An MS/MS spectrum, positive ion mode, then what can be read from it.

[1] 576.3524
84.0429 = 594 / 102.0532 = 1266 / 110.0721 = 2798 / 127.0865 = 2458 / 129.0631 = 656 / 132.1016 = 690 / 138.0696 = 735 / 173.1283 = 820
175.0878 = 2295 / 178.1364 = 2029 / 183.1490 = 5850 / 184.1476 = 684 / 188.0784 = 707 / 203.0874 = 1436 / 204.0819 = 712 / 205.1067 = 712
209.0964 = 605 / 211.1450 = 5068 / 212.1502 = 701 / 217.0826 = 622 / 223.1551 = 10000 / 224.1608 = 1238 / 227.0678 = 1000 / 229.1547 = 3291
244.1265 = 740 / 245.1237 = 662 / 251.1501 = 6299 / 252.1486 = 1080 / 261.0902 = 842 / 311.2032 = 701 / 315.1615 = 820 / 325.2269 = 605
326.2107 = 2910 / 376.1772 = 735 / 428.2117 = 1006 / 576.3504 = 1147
Likely formula C28H45N7O6 ([M+H]+, ion C28H46N7O6+). Class: Polypeptides. Retention 187 s.
Peaks: 576.3504 C28H46N7O6+ (precursor); 428.2117 C24H30NO6+ loss of C4H16N6; 244.1265 C5H18N5O6+; 229.1547 C11H21N2O3+; 211.1450 C11H19N2O2+; 209.0964 C15H13O+; 188.0784 C5H10N5O3+; 183.1490 C10H19N2O+; 175.0878 C10H11N2O+; 173.1283 C8H17N2O2+; 132.1016 C6H14NO2+; 127.0865 C6H11N2O+; 110.0721 C5H8N3+
Chance of each structure for C28H45N7O6 [M+H]+: CC(C)CC(NC(=O)C1CCCN1C(=O)C(CC(C)C)NC(=O)C(N)Cc1cnc[nH]1)C(=O)N1CCCC1C(=O)O: 0.21; other: 0.79

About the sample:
MS platform: maXis
Treatment: Chenodeoxycholic acid
Time: 3 h
Setting: bioreactor
Project: Bile Acid Bioreactor Samples
Tags: Bile Acids
